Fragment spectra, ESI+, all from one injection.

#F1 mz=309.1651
  (309.1649, 5708) C12H25N2O7+ precursor
  (304.9693, 861)
  (291.1540, 2881) C12H23N2O6+
  (287.0570, 562)
  (286.9578, 925)
  (274.1491, 770)
  (273.1442, 5542) C12H21N2O5+
  (258.9632, 3945)
  (255.1331, 714) C12H19N2O4+
  (240.9528, 1576)
  (226.1266, 1342)
  (225.1235, 9233) C11H17N2O3+
  (225.0220, 681)
  (196.0606, 2081)
  (159.1127, 714) C7H15N2O2+
  (147.1128, 1361) C6H15N2O2+
  (130.0863, 4075) C6H12NO2+
  (128.0705, 10000) C6H10NO2+
  (124.9225, 1142)
  (114.1027, 1674)
  (112.8957, 7373)
  (110.0600, 1669) C6H8NO+
  (98.0965, 606) C6H12N+
  (96.0444, 697) C5H6NO+
  (84.0809, 8511) C5H10N+
  (82.0653, 850) C5H8N+
  (81.0336, 1307) C5H5O+
  (80.9480, 2281)
Call: Tentative: fructosyl-lysine (C12H24N2O7, [M+H]+), C(=O)(O)C(N)CCCCNCC(=O)C(O)C(O)C(O)CO, or a close isomer. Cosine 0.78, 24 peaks. It comes off at 0.2 min.

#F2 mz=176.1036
  (167.0226, 402)
  (160.0802, 723)
  (159.0764, 10000) C6H11N2O3+
  (157.0608, 497)
  (149.0121, 2849)
  (140.1069, 787)
  (131.0014, 1190)
  (130.0498, 442)
  (116.0705, 2046) C5H10NO2+
  (115.0865, 2487) C5H11N2O+
  (114.0549, 1149) C5H8NO2+
  (113.0709, 6167) C5H9N2O+
  (112.0756, 1648)
  (101.0597, 812)
  (84.9598, 801)
  (84.0445, 563)
  (72.0810, 542)
  (70.0654, 7129) C4H8N+
  (60.0560, 715)
  (56.9652, 576)
Call: Formula C6H13N3O3, ion [M+H]+. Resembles Citrulline (NC(=O)NCCCC(N)C(=O)O) but not peak for peak; possibly an isomer. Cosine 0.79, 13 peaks. It comes off at 0.3 min.

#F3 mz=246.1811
  (246.1810, 7969) C11H24N3O3+ precursor
  (229.1545, 3113) C11H21N2O3+
  (218.9839, 580)
  (208.9548, 604)
  (204.0180, 811)
  (172.0969, 854)
  (158.0815, 634)
  (154.0862, 529)
  (148.0605, 2656)
  (147.1128, 1527) C6H15N2O2+
  (147.0764, 940) C5H11N2O3+
  (146.1652, 742)
  (130.0863, 1136) C6H12NO2+
  (130.0499, 999) C5H8NO3+
  (129.1386, 1003)
  (129.1022, 2136) C6H13N2O+
  (128.0706, 695)
  (116.0706, 519) C5H10NO2+
  (115.0867, 699) C5H11N2O+
  (112.1121, 1361)
  (100.0756, 735) C5H10NO+
  (86.0966, 1876) C5H12N+
  (85.0842, 518)
  (84.0809, 8540) C5H10N+
  (84.0445, 825) C4H6NO+
  (72.0811, 10000) C4H10N+
  (70.0655, 1276) C4H8N+
  (58.0656, 677) C3H8N+
Call: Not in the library, but it fragments like Lysyl-Isoleucine (CCC(C)C(NC(=O)C(N)CCCCN)C(=O)O) offset by -14.0157 = -CH2. Formula C11H23N3O3, [M+H]+. The scaffold is a hypothesis. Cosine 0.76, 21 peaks. It comes off at 0.3 min.

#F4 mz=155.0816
  (155.0815, 4094) C7H11N2O2+ precursor
  (138.0746, 814)
  (137.0709, 10000) C7H9N2O+
  (128.0191, 468)
  (109.0760, 645) C6H9N2+
  (100.0243, 750)
  (95.0604, 4099) C5H7N2+
  (85.0761, 636) C4H9N2+
  (72.0810, 540) C4H10N+
Call: C7H11N2O2+; most likely C7H10N2O2 as [M+H]+. No structure assigned. It comes off at 0.3 min.
Chance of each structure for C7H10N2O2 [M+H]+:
3-(1-methylimidazol-4-yl)propanoic acid, Cn1cnc(CCC(=O)O)c1 (10%)
something else (90%)

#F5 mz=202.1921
  (202.1929, 4795) C10H24N3O+ precursor
  (185.1649, 4094) C10H21N2O+
  (185.1287, 1085)
  (158.9966, 1068)
  (147.1128, 1624)
  (147.0139, 2349)
  (142.0864, 2554)
  (140.1070, 1733)
  (131.1178, 1126) C6H15N2O+
  (130.0863, 3137)
  (129.1022, 6221) C6H13N2O+
  (129.0033, 1593)
  (128.1071, 1139) C7H14NO+
  (116.0706, 6250)
  (114.0914, 7520) C6H12NO+
  (114.0663, 1487)
  (105.0034, 1218)
  (102.0550, 997)
  (100.0757, 1895) C5H10NO+
  (95.0604, 2932) C5H7N2+
  (86.0966, 1189) C5H12N+
  (84.9599, 1624)
  (84.0809, 10000) C5H10N+
  (84.0445, 1761) C4H6NO+
  (72.0811, 8765) C4H10N+
  (70.0655, 4539) C4H8N+
  (60.0449, 1774) C2H6NO+
  (56.9653, 1169)
Call: C10H24N3O+; most likely C10H23N3O as [M+H]+. No structure assigned. It comes off at 0.3 min.
Chance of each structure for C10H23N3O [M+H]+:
N-[4-(4-aminobutylamino)butyl]acetamide, CC(=O)NCCCCNCCCCN (19%)
N-[3-(4-aminobutylamino)propyl]propanamide, CCC(=O)NCCCNCCCCN (in silico) (9%)
something else (72%)

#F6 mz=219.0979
  (219.0983, 999) C8H15N2O5+ precursor
  (202.0898, 632)
  (201.0868, 792) C8H13N2O4+
  (184.0606, 699) C8H10NO4+
  (173.0920, 1147) C7H13N2O3+
  (160.0969, 1039) C7H14NO3+
  (159.0140, 663)
  (156.0654, 692) C7H10NO3+
  (154.0862, 671)
  (148.0604, 9146) C5H10NO4+
  (147.0138, 1107)
  (143.0189, 749)
  (130.0862, 737) C6H12NO2+
  (130.0499, 3184) C5H8NO3+
  (129.0033, 1009)
  (120.0655, 995) C4H10NO3+
  (102.0550, 2324) C4H8NO2+
  (101.0597, 1021) C5H9O2+
  (95.0603, 653) C5H7N2+
  (90.0550, 1102) C3H8NO2+
  (86.0965, 3162) C5H12N+
  (84.0809, 2030) C5H10N+
  (84.0445, 2400) C4H6NO+
  (74.0603, 773) C3H8NO+
  (72.0811, 10000) C4H10N+
  (70.0654, 773) C4H8N+
  (56.0500, 856) C3H6N+
  (55.0547, 704) C4H7+
Call: C8H15N2O5+; most likely C8H14N2O5 as [M+H]+. No structure assigned. It comes off at 0.3 min.
Chance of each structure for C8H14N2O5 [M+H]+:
Alanine glutamate, CC(N)C(=O)NC(CCC(=O)O)C(=O)O (47%)
something else (53%)

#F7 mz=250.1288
  (250.1296, 1315) C10H20NO6+ precursor
  (233.1211, 1375)
  (232.1181, 10000) C10H18NO5+
  (215.1106, 524)
  (214.1074, 4768) C10H16NO4+
  (205.0010, 833)
  (204.1230, 2174) C9H18NO4+
  (196.0966, 1071) C10H14NO3+
  (189.0238, 676)
  (187.1160, 807)
  (186.1124, 7148) C9H16NO3+
  (168.1019, 1708) C9H14NO2+
  (158.9961, 619)
  (150.0914, 667) C9H12NO+
  (148.0605, 575) C5H10NO4+
  (147.0137, 649)
  (143.0190, 533)
  (131.0578, 718)
  (130.0862, 1299) C6H12NO2+
  (129.0032, 558)
  (118.0862, 493) C5H12NO2+
  (104.0528, 585)
  (101.0598, 527) C5H9O2+
  (84.0809, 2510) C5H10N+
  (84.0446, 577) C4H6NO+
  (74.0603, 991) C3H8NO+
  (72.0810, 2039) C4H10N+
  (70.0654, 789) C4H8N+
Call: C10H20NO6+; most likely C10H19NO6 as [M+H]+. No structure assigned. It comes off at 0.3 min.
Chance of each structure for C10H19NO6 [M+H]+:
CC(C)C(NCC1(O)OCC(O)C1O)C(=O)O (in silico) (14%)
CC(C)C(NCC(=O)C(O)C(O)CO)C(=O)O (13%)
O=C(O)CCCCNCC1(O)OCC(O)C1O (4%)
something else (69%)

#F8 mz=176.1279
  (176.1279, 10000) C8H18NO3+ precursor
  (159.0763, 659)
  (158.1176, 1801) C8H16NO2+
  (158.0811, 287)
  (141.1104, 495)
  (140.1069, 5181) C8H14NO+
  (134.0447, 623)
  (129.1021, 2588)
  (118.0862, 2249) C5H12NO2+
  (116.0706, 854) C5H10NO2+
  (113.0709, 388)
  (112.1120, 1639) C7H14N+
  (112.0757, 338) C6H10NO+
  (101.0597, 3538) C5H9O2+
  (98.0601, 329) C5H8NO+
  (88.0393, 600) C3H6NO2+
  (84.0809, 309) C5H10N+
  (84.0445, 228) C4H6NO+
  (83.0492, 593) C5H7O+
  (82.0652, 331) C5H8N+
  (76.0759, 1503) C3H10NO+
  (73.0844, 247)
  (72.0810, 4021) C4H10N+
  (70.0654, 1050) C4H8N+
  (60.0560, 370)
  (59.0496, 253) C3H7O+
  (58.0656, 1345) C3H8N+
  (55.0547, 1197) C4H7+
Call: C8H18NO3+; most likely C8H17NO3 as [M+H]+. No structure assigned. It comes off at 0.4 min.
Chance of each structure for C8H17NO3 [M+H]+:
5-(2-hydroxypropylamino)pentanoic acid, CC(O)CNCCCCC(=O)O (33%)
5-(1-hydroxypropan-2-ylamino)pentanoic acid, CC(CO)NCCCCC(=O)O (6%)
something else (61%)

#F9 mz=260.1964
  (260.1964, 2644) C12H26N3O3+ precursor
  (243.1700, 1180) C12H23N2O3+
  (148.0603, 1243)
  (147.1127, 1490) C6H15N2O2+
  (147.0763, 1242) C5H11N2O3+
  (143.1178, 478) C7H15N2O+
  (130.0862, 808) C6H12NO2+
  (130.0498, 889) C5H8NO3+
  (129.1021, 2316) C6H13N2O+
  (101.1073, 456) C5H13N2+
  (86.0965, 7881) C5H12N+
  (85.0841, 529)
  (84.0809, 10000) C5H10N+
  (72.0810, 452) C4H10N+
Call: C12H26N3O3+; most likely C12H25N3O3 as [M+H]+. No structure assigned. It comes off at 0.4 min.
Chance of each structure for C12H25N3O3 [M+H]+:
isoleucyl-lysine, CCC(C)C(N)C(=O)NC(CCCCN)C(=O)O (17%)
leucyllysine, CC(C)CC(N)C(=O)NC(CCCCN)C(=O)O (10%)
H-Lys-Leu-OH, CC(C)CC(NC(=O)C(N)CCCCN)C(=O)O (4%)
Lysyl-Isoleucine, CCC(C)C(NC(=O)C(N)CCCCN)C(=O)O (4%)
something else (65%)

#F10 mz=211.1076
  (211.1076, 5391) C10H15N2O3+ precursor
  (168.1216, 1076)
  (167.1179, 10000) C9H15N2O+
  (152.0706, 568) C8H10NO2+
  (151.0866, 573) C8H11N2O+
  (123.0919, 430) C7H11N2+
  (122.0838, 463)
  (110.0601, 485) C6H8NO+
  (101.0598, 508) C5H9O2+
  (84.0809, 519) C5H10N+
Call: The ion is C10H15N2O3+. It comes off at 0.4 min.

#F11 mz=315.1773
  (315.1774, 10000) C12H23N6O4+ precursor
  (299.1529, 700)
  (298.1501, 4019) C12H20N5O4+
  (273.1743, 1367)
  (272.1713, 9199) C11H22N5O3+
  (255.1446, 1603) C11H19N4O3+
  (254.1608, 704) C11H20N5O2+
  (244.0791, 2159)
  (239.1024, 2012)
  (238.1185, 761) C11H16N3O3+
  (226.0686, 3000) C8H10N4O4+•
  (218.1248, 2891) C7H16N5O3+
  (213.1234, 1307) C10H17N2O3+
  (208.0581, 634)
  (201.0981, 732) C7H13N4O3+
  (200.1142, 2471) C7H14N5O2+
  (198.0760, 622) C9H12NO4+
  (183.0877, 1522) C7H11N4O2+
  (175.1189, 3203) C6H15N4O2+
  (158.0924, 900) C6H12N3O2+
  (157.1084, 1030) C6H13N4O+
  (141.0657, 706) C6H9N2O2+
  (140.0817, 859) C6H10N3O+
  (116.0706, 4722) C5H10NO2+
  (115.0866, 1967) C5H11N2O+
  (112.0869, 1757) C5H10N3+
  (70.0654, 6460) C4H8N+
  (60.0560, 1005)
Call: C12H23N6O4+; most likely C12H22N6O4 as [M+H]+. No structure assigned. It comes off at 0.4 min.

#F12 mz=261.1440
  (261.1445, 958) C11H21N2O5+ precursor
  (244.0998, 422)
  (243.1702, 498)
  (148.0604, 1887) C5H10NO4+
  (147.1127, 607) C6H15N2O2+
  (130.0862, 471) C6H12NO2+
  (130.0498, 477) C5H8NO3+
  (129.1021, 989) C6H13N2O+
  (87.0997, 569)
  (86.0965, 10000) C5H12N+
  (84.0809, 4250) C5H10N+
Call: Level 3: C11H20N2O5 | [M+H]+ | Leu-Glu or isomer | CC(C)CC(N)C(=O)NC(CCC(=O)O)C(=O)O. It comes off at 0.4 min.

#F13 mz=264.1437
  (264.1421, 508) C11H22NO6+ precursor
  (247.1364, 1215)
  (246.1335, 8203) C11H20NO5+
  (229.1263, 881)
  (228.1230, 6133) C11H18NO4+
  (218.1388, 2629) C10H20NO4+
  (210.1125, 527) C11H16NO3+
  (201.1317, 1247)
  (200.1280, 10000) C10H18NO3+
  (182.1175, 1895) C10H16NO2+
  (166.0724, 1250)
  (164.1070, 507) C10H14NO+
  (154.0498, 417)
  (132.1018, 663) C6H14NO2+
  (131.0577, 1447)
  (122.0712, 1670)
  (98.0965, 468) C6H12N+
  (88.0394, 438) C3H6NO2+
  (86.0965, 2781) C5H12N+
Call: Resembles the [M+H]+ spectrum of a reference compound (CC(C)CC(NC(C=O)C(O)C(O)C(O)CO)C(=O)O, m/z 294.1547); the precursor differs by -CH2O. So [M+H]+ of C11H21NO6. The scaffold is a hypothesis. It comes off at 0.4 min.

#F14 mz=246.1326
  (246.1341, 2157) C11H20NO5+ precursor
  (229.1180, 1310)
  (228.1242, 1249) C11H18NO4+
  (210.1122, 688) C11H16NO3+
  (200.1279, 2776) C10H18NO3+
  (183.1126, 2167)
  (182.1168, 768) C10H16NO2+
  (148.0968, 1411) C6H14NO3+
  (148.0604, 1346) C5H10NO4+
  (131.0576, 551)
  (129.1385, 607)
  (129.1021, 1388)
  (128.0820, 548)
  (128.0708, 497) C6H10NO2+
  (118.0862, 1392) C5H12NO2+
  (116.0706, 712) C5H10NO2+
  (112.1120, 563) C7H14N+
  (100.0757, 614) C5H10NO+
  (86.0965, 10000) C5H12N+
  (84.0809, 1364) C5H10N+
  (84.0445, 1421) C4H6NO+
  (74.0061, 565)
  (72.0811, 5522) C4H10N+
  (70.0654, 799) C4H8N+
Call: The ion is C11H20NO5+. Likely class: Carboxylic acids and derivatives. It comes off at 0.4 min.

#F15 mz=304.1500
  (287.1227, 1885) C12H19N2O6+
  (228.0865, 1908) C10H14NO5+
  (217.1447, 3367)
  (187.0716, 1523) C7H11N2O4+
  (175.1071, 1094) C7H15N2O3+
  (171.1126, 1743) C8H15N2O2+
  (159.0764, 1771) C6H11N2O3+
  (158.0453, 1200) C6H8NO4+
  (154.0862, 2123) C8H12NO2+
  (143.1179, 5767) C7H15N2O+
  (141.0656, 1583) C6H9N2O2+
  (139.0865, 1959) C7H11N2O+
  (133.0605, 2476) C4H9N2O3+
  (130.0860, 1121) C6H12NO2+
  (129.1022, 2166) C6H13N2O+
  (128.0705, 1036) C6H10NO2+
  (123.0916, 1124) C7H11N2+
  (118.0862, 2184) C5H12NO2+
  (116.0706, 1219) C5H10NO2+
  (110.0713, 10000) C5H8N3+
  (102.0551, 905) C4H8NO2+
  (100.0758, 1237) C5H10NO+
  (95.0604, 3975) C5H7N2+
  (86.0965, 7241) C5H12N+
  (84.0809, 2878) C5H10N+
  (84.0445, 3052) C4H6NO+
  (72.0811, 5288) C4H10N+
  (70.0655, 2244) C4H8N+
Call: C12H22N3O6+; most likely C12H21N3O6 as [M+H]+. No structure assigned. It comes off at 0.5 min.

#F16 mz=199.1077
  (199.1079, 4805) C9H15N2O3+ precursor
  (182.0806, 894) C9H12NO3+
  (181.0980, 901) C9H13N2O2+
  (176.9834, 618)
  (171.1127, 754) C8H15N2O2+
  (158.9611, 976)
  (154.0863, 585) C8H12NO2+
  (153.9559, 598)
  (153.1022, 1924) C8H13N2O+
  (146.9613, 1392)
  (135.9453, 883)
  (129.1022, 980) C6H13N2O+
  (128.9507, 2515)
  (128.0705, 10000) C6H10NO2+
  (125.0025, 533)
  (111.1169, 667) C8H15+
  (110.0713, 657)
  (100.0757, 667) C5H10NO+
  (88.9684, 723)
  (86.0965, 1456) C5H12N+
  (84.0809, 1901) C5H10N+
  (84.0445, 535) C4H6NO+
  (82.0653, 1030) C5H8N+
  (74.0967, 640) C4H12N+
  (72.0811, 5752) C4H10N+
  (70.0655, 1738) C4H8N+
  (69.0702, 1394) C5H9+
  (55.0547, 811) C4H7+
Call: C9H15N2O3+; most likely C9H14N2O3 as [M+H]+. No structure assigned. It comes off at 0.5 min.

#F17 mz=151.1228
  (151.1230, 10000) C9H15N2+ precursor
  (134.0963, 56) C9H12N+
  (134.0598, 69)
  (132.0034, 83)
  (128.0192, 268)
  (124.0952, 96)
  (123.0916, 1224) C7H11N2+
  (122.0662, 103)
  (122.0192, 190)
  (121.0646, 130)
  (109.0650, 119)
  (107.9598, 174)
  (107.0853, 51) C8H11+
  (105.9629, 177)
  (105.0701, 60) C8H9+
  (105.0033, 51)
  (100.0244, 107)
  (99.0033, 64)
  (93.0699, 77) C7H9+
  (87.0441, 52)
  (84.0809, 58) C5H10N+
  (56.0500, 65) C3H6N+
Call: The ion is C9H15N2+. It comes off at 0.5 min.

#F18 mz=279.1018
  (279.0982, 2333) C10H19N2O5S+ precursor
  (262.0815, 1777)
  (261.0868, 1595)
  (234.1233, 887)
  (193.1699, 1826)
  (192.1621, 930)
  (179.0816, 967) C9H11N2O2+
  (168.0653, 841) C8H10NO3+
  (160.0504, 823)
  (156.1022, 874) C8H14NO2+
  (150.0584, 10000) C5H12NO2S+
  (149.0234, 3613) C8H5O3+
  (133.0317, 6406) C5H9O2S+
  (130.0499, 1910) C5H8NO3+
  (129.1020, 981) C6H13N2O+
  (120.0808, 998) C8H10N+
  (112.0506, 1037)
  (104.0528, 7544) C4H10NS+
  (102.0549, 820) C4H8NO2+
  (101.0598, 1246) C5H9O2+
  (86.0965, 1711) C5H12N+
  (84.0809, 1783) C5H10N+
  (84.0445, 3945) C4H6NO+
  (72.0811, 1265) C4H10N+
  (70.0654, 4072) C4H8N+
  (61.0110, 778) C2H5S+
  (57.0703, 875) C4H9+
  (56.0500, 2047) C3H6N+
Call: Best structure, with high confidence: gamma-Glutamylmethionine, CSCCC(NC(=O)CCC(N)C(=O)O)C(=O)O (C10H18N2O5S, [M+H]+). It comes off at 0.5 min.
Chance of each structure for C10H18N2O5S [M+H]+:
gamma-Glutamylmethionine, CSCCC(NC(=O)CCC(N)C(=O)O)C(=O)O (92%)
something else (8%)

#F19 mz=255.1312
  (255.1328, 10000) C10H20N2NaO4+ precursor
  (236.1271, 227)
  (213.9231, 285)
  (210.1299, 220)
  (209.1285, 2053)
  (197.0998, 249)
  (196.0965, 1818) C10H14NO3+
  (195.1126, 920) C10H15N2O2+
  (170.1288, 216)
  (156.0656, 671) C7H10NO3+
  (150.0913, 525) C9H12NO+
  (140.0817, 751)
  (138.0550, 629) C7H8NO2+
  (124.0956, 209)
  (123.0916, 3735) C7H11N2+
  (120.0810, 170) C8H10N+
  (116.0706, 356) C5H10NO2+
  (114.1026, 687)
  (114.0551, 230) C5H8NO2+
  (109.0762, 201) C6H9N2+
  (101.0597, 428) C5H9O2+
  (85.0284, 177) C4H5O2+
  (84.0810, 398) C5H10N+
  (81.0337, 486) C5H5O+
  (72.0812, 276) C4H10N+
  (70.0654, 756) C4H8N+
  (60.0561, 404)
  (55.0547, 271) C4H7+
Call: C10H20N2NaO4+; most likely C10H20N2O4 as [M+Na]+. No structure assigned. Likely class: Carboxylic acids and derivatives. Another ion of the same compound would help confirm this. It comes off at 0.6 min.

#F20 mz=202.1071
  (202.1074, 913) C9H16NO4+ precursor
  (184.0969, 438) C9H14NO3+
  (157.1335, 2198)
  (156.1384, 541)
  (132.1019, 10000) C6H14NO2+
  (86.0965, 7139) C5H12N+
  (72.0811, 1080) C4H10N+
Call: The ion is C9H16NO4+. It comes off at 0.6 min.

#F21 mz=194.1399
  (194.1400, 2397) C9H16N5+ precursor
  (136.0953, 877)
  (135.0916, 10000) C8H11N2+
  (135.0441, 1149)
  (109.9587, 412)
  (89.0598, 1523)
  (58.0656, 448) C3H8N+
Call: C9H16N5+; most likely C9H15N5 as [M+H]+. No structure assigned. It comes off at 0.6 min.

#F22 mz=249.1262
  (249.1266, 1777) C10H21N2O3S+ precursor
  (230.0491, 521)
  (226.9548, 543)
  (203.1210, 502) C9H19N2OS+
  (201.1229, 681) C9H17N2O3+
  (176.1194, 567)
  (161.0963, 3049)
  (160.1248, 503)
  (150.0676, 610)
  (150.0579, 650)
  (140.1067, 544)
  (130.0863, 495)
  (116.0705, 1373) C5H10NO2+
  (114.1026, 1709)
  (104.0528, 10000) C4H10NS+
  (102.0372, 631)
  (86.0964, 1007) C5H12N+
  (84.0809, 1908) C5H10N+
  (74.0603, 997) C3H8NO+
  (72.0810, 3843) C4H10N+
  (70.0655, 1229) C4H8N+
  (61.0110, 710) C2H5S+
  (56.0500, 4026) C3H6N+
Call: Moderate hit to met-val, C(=O)(O)C(NC(=O)C(N)CCSC)C(C)C; C10H20N2O3S as [M+H]+. The formula is firmer than the structure. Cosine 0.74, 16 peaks. It comes off at 0.7 min.

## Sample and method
Organism: Rattus norvegicus
Mass spectrometer: Q Exactive
Material: feces
Title: ONR RatStudy
